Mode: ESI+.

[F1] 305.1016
++++ over 70%: 107.0491 [C7H7O+ (C9H10O5 lost)] | +++ 30 to 70%: 69.0699 [C5H9+] / 111.1168 / 153.0546 [C8H9O3+ (C8H8O3 lost)] | ++ 10 to 30%: 75.0261 / 119.0486 [C8H7O+ (C8H10O5 lost)] / 123.0438 [C7H7O2+ (C9H10O4 lost)] / 137.0594 [C8H9O2+ (C8H8O4 lost)] / 147.0438 [C9H7O2+ (C7H10O4 lost)] / 167.0336 [C8H7O4+ (C8H10O2 lost)] / 199.0755 [C13H11O2+ (C3H6O4 lost)] / 259.0966 [C15H15O4+ (CH2O2 lost)] / 286.2198 / 287.2230 | + up to 10%: 70.0729 / 76.0543 / 135.0441 [C8H7O2+ (C8H10O4 lost)] / 138.0630 / 139.0381 [C7H7O3+ (C9H10O3 lost)] / 159.8083 / 284.7201
Result: Composition C16H17O6+; not identified further. RT 580 s.

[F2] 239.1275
++++ over 70%: 105.0332 [C7H5O+ (C6H14O3 lost)] / 163.0751 [C10H11O2+ (C3H8O2 lost)] | +++ 30 to 70%: 59.0492 [C3H7O+ (C10H12O3 lost)] | ++ 10 to 30%: 200.0057 | + up to 10%: 99.0439 [C5H7O2+ (C8H12O2 lost)] / 107.0854 [C8H11+ (C5H8O4 lost)] / 112.1169 / 121.1012 [C9H13+ (C4H6O4 lost)] / 123.0806 [C8H11O+ (C5H8O3 lost)] / 168.9901 / 197.2009
Result: C13H19O4+; most likely C13H18O4 as [M+H]+. No structure assigned. RT 580 s.
Ranked candidates for C13H18O4 [M+H]+: 2-[2-(2-methoxyethoxy)ethoxy]-1-phenylethanone, COCCOCCOCC(=O)c1ccccc1 (14%); 1-(2-hydroxypropoxy)propan-2-yl benzoate, CC(O)COCC(C)OC(=O)c1ccccc1 (9%); none of these (77%)

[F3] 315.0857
++++ over 70%: 315.0856 [precursor] | ++ 10 to 30%: 91.0542 [C7H7+] / 300.0625 [C16H12O6+•] | + up to 10%: 79.0919 / 92.0573 / 94.9522 / 137.0230 [C7H5O3+ (C10H10O3 lost)] / 137.8861 / 149.0233 [C8H5O3+ (C9H10O3 lost)] / 149.0595 [C9H9O2+ (C8H6O4 lost)] / 150.0261 / 165.8806 / 191.0334 [C10H7O4+ (C7H8O2 lost)] / 229.8160 / 269.0790 / 273.0720 / 292.7061 / 301.0643
Result: C17H15O6+; most likely C17H14O6 as [M+H]+. No structure assigned. RT 581 s.

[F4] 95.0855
++++ over 70%: 95.0854 [precursor] | +++ 30 to 70%: 67.0541 [C5H7+ (C2H4 lost)] | ++ 10 to 30%: 63.0415 / 77.0383
Result: Composition C7H11+; not identified further. RT 582 s.

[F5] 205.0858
++++ over 70%: 149.0235 [C8H5O3+ (C4H8 lost)] | ++ 10 to 30%: 57.0700 [C4H9+ (C8H4O3 lost)] / 109.0647 [C7H9O+ (C5H4O2 lost)] / 145.0654 [C10H9O+ (C2H4O2 lost)] | + up to 10%: 67.0871 / 87.0440 [C4H7O2+ (C8H6O lost)] / 101.9179 / 187.0373 / 205.0843 [precursor]
Result: Composition C12H13O3+; not identified further. RT 584 s.

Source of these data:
Organisms in the study include: Aspergillaceae sp., Meruliaceae sp.
MS platform: Q Exactive Plus
Material: unwetted wood shavings
Extract: 50/50 methanol/water
Project: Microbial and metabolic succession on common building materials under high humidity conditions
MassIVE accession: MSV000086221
